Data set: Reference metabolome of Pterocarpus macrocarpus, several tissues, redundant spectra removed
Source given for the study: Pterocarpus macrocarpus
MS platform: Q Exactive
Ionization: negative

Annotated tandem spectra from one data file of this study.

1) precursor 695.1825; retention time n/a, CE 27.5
major, above 25% of base peak | 135.0453 [C8H7O2-]; 177.0556 [C10H9O3-]; 189.0557 [C11H9O3-]; 221.0455 [C11H9O5-]; 311.0773 [C14H15O8-]; 473.1301 [C20H25O13-]
moderate, 5-25% | 59.0138 [C2H3O2-]; 71.0139 [C3H3O2-]; 87.0088 [C3H3O3-]; 89.0246 [C3H5O3-]; 109.0295 [C6H5O2-]; 111.0090 [C5H3O3-]; 149.0087 [C4H5O6-]; 149.0608 [C9H9O2-]; 159.0452 [C10H7O2-]; 161.0605 [C10H9O2-]; 163.0396 [C9H7O3-]; 165.0550; 175.0400 [C10H7O3-]; 178.0596; 179.0349 [C9H7O4-]; 190.0589; 203.0347 [C11H7O4-]; 207.0661 [C11H11O4-]; 249.0765; 267.0877 [C13H15O6-]; 312.0809; 351.1088 [C17H19O8-]; 395.0977; 413.1095 [C18H21O11-]; 474.1329; 695.1827 [precursor]
minor, below 5% | 147.0452 [C9H7O2-]; 162.0322; 171.0452 [C11H7O2-]; 231.0662 [C13H11O4-]
Annotation?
The ion is C31H35O18-. Confidence 0.99.

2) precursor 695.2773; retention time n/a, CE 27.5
major, above 25% of base peak | 59.0138 [C2H3O2-]; 101.0245 [C4H5O3-]
moderate, 5-25% | 71.0138 [C3H3O2-]; 73.0295 [C3H5O2-]; 83.0139 [C4H3O2-]; 89.0245 [C3H5O3-]; 113.0245 [C5H5O3-]; 149.0458 [C5H9O5-]; 161.0457 [C6H9O5-]
minor, below 5% | 57.0344; 61.9882; 72.9933; 85.0295; 87.0088; 95.0142; 112.9881; 119.0347; 119.0500; 125.0246; 131.0351; 135.0453; 137.0243; 143.0349; 149.0090 [C4H5O6-]; 151.0401; 152.0113; 155.0348; 163.0401; 167.0349; 175.0403; 179.0352; 179.0561; 203.0558; 221.0666; 359.1474; 533.2076
What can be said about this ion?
The ion is C30H47O18-. Confidence 0.95.

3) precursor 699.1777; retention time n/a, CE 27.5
major, above 25% of base peak | 93.0346 [C6H5O-]; 108.0217 [C6H4O2-•]; 137.0245 [C7H5O3-]; 152.0115 [C7H4O4-•]; 537.1244; 699.1774 [precursor]
moderate, 5-25% | 109.0298 [C6H5O2-]; 153.0186; 399.0928; 417.1031; 538.1274
minor, below 5% | 59.0138; 61.9883; 71.0139; 72.9932; 85.0296; 87.0088; 94.0376; 95.0143; 121.0297; 133.0298; 135.0452; 149.0097; 149.0241; 151.0400; 161.0245; 163.0400; 166.0271; 179.0353; 181.0505; 267.0504; 400.0924; 579.1308
Which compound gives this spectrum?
Ion C30H35O19-, likely [M-H]- of C30H36O19; structure open. Confidence 0.98.

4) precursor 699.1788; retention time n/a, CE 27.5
major, above 25% of base peak | 59.0138 [C2H3O2-]; 87.0088 [C3H3O3-]; 103.0038 [C3H3O4-]; 121.0296 [C7H5O2-]; 130.9987 [C4H3O5-]; 253.0355 [C11H9O7-]
moderate, 5-25% | 61.9884; 72.9932 [C2HO3-]; 93.0347 [C6H5O-]; 108.0219; 109.0300 [C6H5O2-]; 133.0145 [C4H5O5-]; 135.0452 [C8H7O2-]; 137.0251 [C7H5O3-]; 149.0095 [C4H5O6-]; 152.0117 [C7H4O4-•]; 179.0351 [C9H7O4-]; 181.0509 [C9H9O4-]; 417.1022; 537.1263 [C24H25O14-]; 699.1751 [precursor]
minor, below 5% | 58.0060; 71.0137 [C3H3O2-]; 101.0246; 119.0503; 122.0614; 123.0450; 134.0376; 145.0292 [C9H5O2-]; 161.0251 [C9H5O3-]; 166.0273; 193.0504 [C10H9O4-]; 254.0378; 285.1271; 347.1246; 579.1416
What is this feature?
Tentative composition C30H35O19-. Confidence 0.81.

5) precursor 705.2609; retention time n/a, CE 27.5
major, above 25% of base peak | 59.0138 [C2H3O2-]; 71.0138 [C3H3O2-]; 73.0295 [C3H5O2-]; 101.0245 [C4H5O3-]; 113.0246 [C5H5O3-]
moderate, 5-25% | 83.0138 [C4H3O2-]; 85.0295 [C4H5O2-]; 89.0245 [C3H5O3-]; 119.0352 [C4H7O4-]; 131.0354 [C5H7O4-]; 143.0351 [C6H7O4-]; 149.0456 [C5H9O5-]; 161.0458 [C6H9O5-]
minor, below 5% | 55.0187; 57.0344; 58.0058; 68.0254; 69.0345; 72.9930; 75.0087; 87.0086; 95.0138; 97.0293; 99.0088; 99.0451; 112.9881; 125.0244; 135.0449; 137.0243; 149.0087; 152.0112; 155.0356; 179.0565; 203.0564; 221.0659; 687.2831
What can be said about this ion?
The ion is C31H45O18-. Confidence 0.96.

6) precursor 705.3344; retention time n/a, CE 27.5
major, above 25% of base peak | 207.1025 [C12H15O3-]; 225.1132 [C12H17O4-]; 705.3332 [precursor]
moderate, 5-25% | 59.0138 [C2H3O2-]; 61.9884; 71.0138 [C3H3O2-]; 73.0294 [C3H5O2-]; 87.0088 [C3H3O3-]; 89.0245 [C3H5O3-]; 96.9602; 99.0089 [C4H3O3-]; 101.0244 [C4H5O3-]; 112.9882 [C4HO4-]; 113.0246 [C5H5O3-]; 116.9287; 125.0972 [C8H13O-]; 135.0452 [C8H7O2-]; 149.0089 [C4H5O6-]; 163.1129 [C11H15O-]; 179.0348 [C9H7O4-]; 181.1235 [C11H17O2-]; 197.1181 [C11H17O3-]; 199.1342 [C11H19O3-]; 201.1126; 209.1186 [C12H17O3-]; 243.1237 [C12H19O5-]; 299.0186; 479.2144 [C21H35O12-]; 661.3052; 687.3215
minor, below 5% | 71.0500 [C4H7O-]; 85.0293 [C4H5O2-]; 97.0294 [C5H5O2-]; 133.0504 [C5H9O4-]; 161.0450; 688.3217
Identity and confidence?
The ion is C33H53O16-. Confidence 0.98.

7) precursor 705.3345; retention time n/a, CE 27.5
major, above 25% of base peak | 59.0138 [C2H3O2-]; 71.0139 [C3H3O2-]; 89.0245 [C3H5O3-]; 101.0245 [C4H5O3-]; 209.1184 [C12H17O3-]; 289.1811 [C18H25O3-]; 307.1917 [C18H27O4-]; 397.1351 [C15H25O12-]; 415.1457 [C15H27O13-]
moderate, 5-25% | 73.0295 [C3H5O2-]; 83.0139 [C4H3O2-]; 85.0295 [C4H5O2-]; 87.0089 [C3H3O3-]; 97.0296 [C5H5O2-]; 97.0660 [C6H9O-]; 113.0246 [C5H5O3-]; 119.0352 [C4H7O4-]; 125.0246 [C6H5O3-]; 125.0973 [C8H13O-]; 161.0457 [C6H9O5-]; 163.1130 [C11H15O-]; 179.0564 [C6H11O6-]; 185.1184 [C10H17O3-]; 191.1442 [C13H19O-]; 211.1339 [C12H19O3-]; 235.0826 [C9H15O7-]; 237.1130 [C13H17O4-]; 245.1911 [C17H25O-]; 263.2019 [C17H27O2-]; 290.1843; 308.1949; 607.2612 [C27H43O15- (loss of C6H10O)]; 705.3318 [precursor]
minor, below 5% | 143.0352 [C6H7O4-]; 165.1285 [C11H17O-]; 227.1292 [C12H19O4-]
Which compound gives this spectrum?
The ion is best explained as C33H53O16-.

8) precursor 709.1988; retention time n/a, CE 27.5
major, above 25% of base peak | 119.0502 [C8H7O-]; 163.0400 [C9H7O3-]; 325.0927
moderate, 5-25% | 117.0347 [C8H5O-]; 133.0660 [C9H9O-]; 145.0296 [C9H5O2-]; 159.0451 [C10H7O2-]; 177.0555 [C10H9O3-]; 179.0349 [C9H7O4-]; 203.0350 [C11H7O4-]; 326.0962; 547.1442
minor, below 5% | 57.0344; 59.0138; 71.0138; 87.0088; 93.0347; 101.0243; 107.0503 [C7H7O-]; 112.9880; 120.0537; 121.0295; 125.0245; 131.0502; 135.0452; 147.0453; 149.0607 [C9H9O2-]; 158.0371; 164.0435; 175.0401; 193.0510; 204.0386; 221.0454; 277.0361; 548.1503; 709.1949 [precursor]
What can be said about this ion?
Ion C32H37O18-, likely [M-H]- of C32H38O18; structure open. Confidence 0.95.
